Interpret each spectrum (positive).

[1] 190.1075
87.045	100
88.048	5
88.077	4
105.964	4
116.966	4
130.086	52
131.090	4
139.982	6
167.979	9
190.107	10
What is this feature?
The ion is C8H16NO4+. Likely class: Carboxylic acids and derivatives. Confidence 1.00. RT 1.0 min.
Peaks: 190.107 = C8H16NO4+ precursor; 130.086 = C6H12NO2+ loss of C2H4O2; 87.045 = C4H7O2+

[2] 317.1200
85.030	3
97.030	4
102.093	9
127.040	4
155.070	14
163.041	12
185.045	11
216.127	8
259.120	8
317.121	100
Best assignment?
No confident match or formula. RT 1.1 min.

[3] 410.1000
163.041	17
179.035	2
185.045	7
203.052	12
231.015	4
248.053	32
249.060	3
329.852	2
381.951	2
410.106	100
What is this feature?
Unknown. RT 1.1 min.

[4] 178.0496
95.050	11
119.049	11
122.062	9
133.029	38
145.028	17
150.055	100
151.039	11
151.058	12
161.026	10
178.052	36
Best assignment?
The ion is C9H8NO3+. Confidence 0.96. RT 1.1 min.
Peaks: 151.039 = C8H7O3+ loss of HCN; 150.055 = C8H8NO2+ loss of CO; 133.029 = C8H5O2+ loss of CH3NO; 119.049 = C8H7O+ loss of CHNO2; 95.050 = C6H7O+ loss of C3HNO2
Structure candidates, most likely first: 10% 5-Methoxyisatin, COc1ccc2c(c1)C(=O)C(=O)N2 as [M+H]+; 3% 2-Hydroxy-7-methoxy-2H-1,4-benzoxazin-3(4H)-one, COc1ccc2c(c1)OC(O)C(=O)N2 as [M+H-H2O]+; 87% not listed

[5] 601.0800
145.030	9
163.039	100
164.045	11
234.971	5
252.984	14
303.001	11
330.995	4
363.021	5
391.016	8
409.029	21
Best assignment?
No confident match or formula. RT 1.1 min.

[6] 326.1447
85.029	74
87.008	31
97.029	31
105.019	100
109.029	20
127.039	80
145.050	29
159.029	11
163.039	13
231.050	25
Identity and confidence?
C12H24NO9+; most likely C12H20O9 as [M+NH4]+. No structure assigned. Confidence 0.99. RT 1.1 min.
Peaks: 231.050 = C9H11O7+ loss of C3H13NO2; 163.039 = C9H7O3+; 159.029 = C6H7O5+; 145.050 = C6H9O4+; 127.039 = C6H7O3+; 109.029 = C6H5O2+; 105.019 = C3H5O4+; 97.029 = C5H5O2+; 87.008 = C3H3O3+; 85.029 = C4H5O2+
Structure candidates for C12H20O9 [M+NH4]+, most likely first: 15% CC(C)OC1OC(COC(=O)CC(=O)O)C(O)C(O)C1O (in silico); 7% CCCOC1OC(COC(=O)CC(=O)O)C(O)C(O)C1O (in silico); 78% not listed

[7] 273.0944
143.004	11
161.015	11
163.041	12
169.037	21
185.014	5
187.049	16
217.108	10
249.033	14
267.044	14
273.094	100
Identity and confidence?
No confident match or formula. RT 1.1 min.

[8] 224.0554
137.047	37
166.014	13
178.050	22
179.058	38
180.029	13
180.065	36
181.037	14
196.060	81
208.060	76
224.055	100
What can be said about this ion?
Ion formula probably C10H10NO5+. Confidence 0.85. RT 1.1 min.
Peaks: 224.055 = C10H10NO5+ precursor; 196.060 = C9H10NO4+ loss of CO; 181.037 = C8H7NO4+•; 180.065 = C9H10NO3+ loss of CO2; 180.029 = C8H6NO4+ loss of C2H4O; 179.058 = C9H9NO3+•; 178.050 = C9H8NO3+ loss of CH2O2; 166.014 = C7H4NO4+ loss of C3H6O; 137.047 = C7H7NO2+•

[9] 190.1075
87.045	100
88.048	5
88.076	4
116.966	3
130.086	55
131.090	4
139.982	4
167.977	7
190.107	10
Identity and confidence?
The ion is C8H16NO4+. Confidence 1.00. RT 1.1 min.
Peaks: 190.107 = C8H16NO4+ precursor; 130.086 = C6H12NO2+ loss of C2H4O2; 88.076 = C4H10NO+; 87.045 = C4H7O2+

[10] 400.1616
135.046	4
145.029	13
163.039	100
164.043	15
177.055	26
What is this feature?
No confident match or formula. RT 1.1 min.

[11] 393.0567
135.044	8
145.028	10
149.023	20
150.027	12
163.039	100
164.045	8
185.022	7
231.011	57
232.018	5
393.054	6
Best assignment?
Not annotated. RT 1.1 min.

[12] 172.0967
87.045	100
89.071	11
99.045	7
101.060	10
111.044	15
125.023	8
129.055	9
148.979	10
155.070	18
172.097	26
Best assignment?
The ion is C8H14NO3+. Confidence 0.99. RT 1.2 min.
Peaks: 172.097 = C8H14NO3+ precursor; 155.070 = C8H11O3+ loss of NH3; 129.055 = C6H9O3+ loss of C2H5N; 111.044 = C6H7O2+ loss of C2H7NO; 101.060 = C5H9O2+ loss of C3H5NO; 99.045 = C5H7O2+ loss of C3H7NO; 87.045 = C4H7O2+ loss of C4H7NO

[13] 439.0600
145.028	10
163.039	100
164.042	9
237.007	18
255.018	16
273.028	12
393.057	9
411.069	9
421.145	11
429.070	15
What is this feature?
Unknown. RT 1.2 min.

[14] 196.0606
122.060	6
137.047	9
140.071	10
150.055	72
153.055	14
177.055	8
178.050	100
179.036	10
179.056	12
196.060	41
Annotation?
C9H10NO4+; most likely C9H9NO4 as [M+H]+. No structure assigned. Confidence 0.94. RT 1.2 min.
Peaks: 196.060 = C9H10NO4+ precursor; 178.050 = C9H8NO3+ loss of H2O; 153.055 = C8H9O3+ loss of HNCO; 150.055 = C8H8NO2+ loss of CH2O2; 140.071 = C7H10NO2+ loss of C2O2; 122.060 = C7H8NO+ loss of C2H2O3
Structure candidates for C9H9NO4 [M+H]+, most likely first: 33% 2-Hydroxy-7-methoxy-2H-1,4-benzoxazin-3(4H)-one, COc1ccc2c(c1)OC(O)C(=O)N2; 67% not listed

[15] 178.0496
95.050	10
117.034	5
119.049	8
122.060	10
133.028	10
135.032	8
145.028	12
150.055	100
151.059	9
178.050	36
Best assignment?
The ion is C9H8NO3+. Confidence 1.00. RT 1.2 min.
Peaks: 178.050 = C9H8NO3+ precursor; 150.055 = C8H8NO2+ loss of CO; 133.028 = C8H5O2+ loss of CH3NO; 122.060 = C7H8NO+ loss of C2O2; 119.049 = C8H7O+ loss of CHNO2; 117.034 = C8H5O+ loss of CH3NO2; 95.050 = C6H7O+ loss of C3HNO2

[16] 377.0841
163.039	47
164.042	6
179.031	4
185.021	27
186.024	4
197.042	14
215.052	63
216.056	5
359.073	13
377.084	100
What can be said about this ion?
[M+Na]+ of Chlorogenic Acid (C16H18O9); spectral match. O=C(C=Cc1ccc(O)c(O)c1)OC1CC(O)(C(=O)O)CC(O)C1O The spectrum does not separate it from Cryptochlorogenic acid (O=C(C=Cc1ccc(O)c(O)c1)OC1C(O)CC(O)(C(=O)O)CC1O). RT 1.2 min.
Peaks: 377.084 = C16H18NaO9+ precursor; 359.073 = C16H16NaO8+ loss of H2O; 215.052 = C7H12NaO6+; 197.042 = C7H10NaO5+; 185.021 = C9H6NaO3+; 179.031 = C7H8NaO4+; 163.039 = C9H7O3+

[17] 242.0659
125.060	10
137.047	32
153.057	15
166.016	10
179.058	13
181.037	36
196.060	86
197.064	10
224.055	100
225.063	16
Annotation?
The ion is C10H12NO6+. Confidence 1.00. RT 1.2 min.
Peaks: 225.063 = C10H11NO5+•; 224.055 = C10H10NO5+ loss of H2O; 196.060 = C9H10NO4+ loss of CH2O2; 181.037 = C8H7NO4+•; 179.058 = C9H9NO3+•; 137.047 = C7H7NO2+•; 125.060 = C7H9O2+

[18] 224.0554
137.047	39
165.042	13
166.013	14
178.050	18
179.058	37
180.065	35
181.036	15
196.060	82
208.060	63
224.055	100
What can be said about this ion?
Ion formula probably C10H10NO5+. Confidence 0.85. RT 1.2 min.
Peaks: 224.055 = C10H10NO5+ precursor; 196.060 = C9H10NO4+ loss of CO; 181.036 = C8H7NO4+•; 180.065 = C9H10NO3+ loss of CO2; 179.058 = C9H9NO3+•; 178.050 = C9H8NO3+ loss of CH2O2; 166.013 = C7H4NO4+ loss of C3H6O; 165.042 = C8H7NO3+•; 137.047 = C7H7NO2+•

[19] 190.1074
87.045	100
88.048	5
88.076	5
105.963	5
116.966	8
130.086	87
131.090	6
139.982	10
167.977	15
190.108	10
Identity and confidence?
The ion is C8H16NO4+. Confidence 1.00. RT 1.2 min.
Peaks: 190.108 = C8H16NO4+ precursor; 130.086 = C6H12NO2+ loss of C2H4O2; 88.076 = C4H10NO+; 87.045 = C4H7O2+

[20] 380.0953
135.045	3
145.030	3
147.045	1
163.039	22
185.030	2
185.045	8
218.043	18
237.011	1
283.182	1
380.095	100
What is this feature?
C15H19NNaO9+; most likely C15H19NO9 as [M+Na]+. No structure assigned. Confidence 0.97. RT 1.3 min.
Peaks: 380.095 = C15H19NNaO9+ precursor; 218.043 = C9H9NNaO4+; 185.045 = C8H9O5+; 185.030 = C4H9O8+; 163.039 = C9H7O3+; 135.045 = C8H7O2+

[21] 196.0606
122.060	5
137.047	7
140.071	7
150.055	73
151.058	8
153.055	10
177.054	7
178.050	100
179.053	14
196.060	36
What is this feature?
The ion is C9H10NO4+. Confidence 1.00. RT 1.3 min.
Peaks: 196.060 = C9H10NO4+ precursor; 178.050 = C9H8NO3+ loss of H2O; 153.055 = C8H9O3+ loss of HNCO; 150.055 = C8H8NO2+ loss of CH2O2; 140.071 = C7H10NO2+ loss of C2O2; 122.060 = C7H8NO+ loss of C2H2O3

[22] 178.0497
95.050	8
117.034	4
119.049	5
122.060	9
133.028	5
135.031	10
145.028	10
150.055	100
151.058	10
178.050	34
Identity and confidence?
The ion is C9H8NO3+. Confidence 1.00. RT 1.3 min.
Peaks: 178.050 = C9H8NO3+ precursor; 150.055 = C8H8NO2+ loss of CO; 135.031 = C7H5NO2+•; 133.028 = C8H5O2+ loss of CH3NO; 122.060 = C7H8NO+ loss of C2O2; 119.049 = C8H7O+ loss of CHNO2; 95.050 = C6H7O+ loss of C3HNO2

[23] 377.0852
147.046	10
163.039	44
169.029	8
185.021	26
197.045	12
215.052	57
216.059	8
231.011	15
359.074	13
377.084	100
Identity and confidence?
C16H18O9, [M+Na]+: Chlorogenic Acid or an isomer (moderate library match). O=C(C=Cc1ccc(O)c(O)c1)OC1CC(O)(C(=O)O)CC(O)C1O Ambiguous: Cryptochlorogenic acid (O=C(C=Cc1ccc(O)c(O)c1)OC1C(O)CC(O)(C(=O)O)CC1O) fits too. RT 1.3 min.
Peaks: 377.084 = C16H18NaO9+ precursor; 359.074 = C16H16NaO8+ loss of H2O; 215.052 = C7H12NaO6+; 197.045 = C9H9O5+; 185.021 = C9H6NaO3+; 163.039 = C9H7O3+

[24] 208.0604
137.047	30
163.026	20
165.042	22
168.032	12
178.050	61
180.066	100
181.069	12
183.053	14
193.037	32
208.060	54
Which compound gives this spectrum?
The ion is C10H10NO4+. Confidence 1.00. RT 1.3 min.
Peaks: 208.060 = C10H10NO4+ precursor; 193.037 = C9H7NO4+•; 183.053 = C8H9NO4+•; 180.066 = C9H10NO3+ loss of CO; 178.050 = C9H8NO3+ loss of CH2O; 165.042 = C8H7NO3+•; 163.026 = C8H5NO3+•; 137.047 = C7H7NO2+•

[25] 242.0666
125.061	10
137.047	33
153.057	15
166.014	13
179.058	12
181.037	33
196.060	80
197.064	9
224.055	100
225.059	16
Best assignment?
C10H12NO6+; most likely C10H11NO6 as [M+H]+. No structure assigned. Confidence 0.99. RT 1.3 min.
Peaks: 224.055 = C10H10NO5+ loss of H2O; 196.060 = C9H10NO4+ loss of CH2O2; 181.037 = C8H7NO4+•; 179.058 = C9H9NO3+•; 166.014 = C7H4NO4+ loss of C3H8O2; 137.047 = C7H7NO2+•
Structure candidates for C10H11NO6 [M+H]+, most likely first: 15% 2,4-Dihydroxy-7,8-dimethoxy-2H-1,4-benzoxazin-3(4H)-one, COc1ccc2c(c1OC)OC(O)C(=O)N2O; 8% 2,4-Dihydroxy-6,7-dimethoxy-2H-1,4-benzoxazin-3(4H)-one, COc1cc2c(cc1OC)N(O)C(=O)C(O)O2; 4% COc1cc(CC(=O)O)c([N+](=O)[O-])cc1OC; 73% not listed

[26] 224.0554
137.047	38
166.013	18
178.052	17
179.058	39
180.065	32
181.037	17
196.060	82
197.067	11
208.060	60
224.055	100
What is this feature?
Ion formula probably C10H10NO5+. Confidence 0.85. RT 1.3 min.
Peaks: 224.055 = C10H10NO5+ precursor; 196.060 = C9H10NO4+ loss of CO; 181.037 = C8H7NO4+•; 180.065 = C9H10NO3+ loss of CO2; 179.058 = C9H9NO3+•; 166.013 = C7H4NO4+ loss of C3H6O; 137.047 = C7H7NO2+•

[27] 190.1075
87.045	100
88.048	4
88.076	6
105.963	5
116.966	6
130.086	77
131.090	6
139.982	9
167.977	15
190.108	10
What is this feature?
The ion is C8H16NO4+. Confidence 1.00. RT 1.3 min.
Peaks: 190.108 = C8H16NO4+ precursor; 130.086 = C6H12NO2+ loss of C2H4O2; 88.076 = C4H10NO+; 87.045 = C4H7O2+

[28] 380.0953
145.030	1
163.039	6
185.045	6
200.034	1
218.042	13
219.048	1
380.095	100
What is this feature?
C15H19NNaO9+; most likely C15H19NO9 as [M+Na]+. No structure assigned. Confidence 0.99. RT 1.4 min.
Peaks: 380.095 = C15H19NNaO9+ precursor; 218.042 = C9H9NNaO4+; 200.034 = C11H6NO3+; 185.045 = C8H9O5+; 163.039 = C9H7O3+

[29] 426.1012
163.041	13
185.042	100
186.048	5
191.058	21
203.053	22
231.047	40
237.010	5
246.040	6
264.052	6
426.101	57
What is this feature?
C16H21NNaO11+; most likely C16H21NO11 as [M+Na]+. No structure assigned. Confidence 0.92. RT 1.4 min.
Peaks: 426.101 = C16H21NNaO11+ precursor; 231.047 = C7H12NaO7+; 203.053 = C6H12NaO6+; 191.058 = C10H9NO3+•; 185.042 = C6H10NaO5+
Structure candidates for C16H21NO11 [M+Na]+, most likely first: 46% COc1ccc2c(c1OC)OC(OC1OC(CO)C(O)C(O)C1O)C(=O)N2O; 5% COc1ccc2c(c1)OC(O)(C1(O)C(O)OC(CO)C(O)C1O)C(=O)N2OC; 4% COc1cc2c(cc1OC)N(O)C(=O)C(OC1OC(CO)C(O)C(O)C1O)O2 (in silico); 4% COc1c(CO)ccc2c1OC(OC1OC(CO)C(O)C(O)C1O)C(=O)N2O; 41% not listed

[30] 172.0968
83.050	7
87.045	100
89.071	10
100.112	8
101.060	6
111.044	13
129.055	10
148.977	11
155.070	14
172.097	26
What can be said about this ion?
The ion is C8H14NO3+. Confidence 0.99. RT 1.4 min.
Peaks: 172.097 = C8H14NO3+ precursor; 155.070 = C8H11O3+ loss of NH3; 129.055 = C6H9O3+ loss of C2H5N; 111.044 = C6H7O2+ loss of C2H7NO; 101.060 = C5H9O2+ loss of C3H5NO; 100.112 = C6H14N+ loss of C2O3; 87.045 = C4H7O2+ loss of C4H7NO; 83.050 = C5H7O+ loss of C3H7NO2

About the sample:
Organism or sample type: Zea mays
Instrument: Q-Exactive
Study design: Untargeted LC-MS/MS metabolomics of maize plants, with healthy and infected groups and a set of tissue-type samples. The design appears to compare healthy with infected plants.
Health: infected
Method: Q-Exactive LC-MS/MS
Project: 3D-Maize I
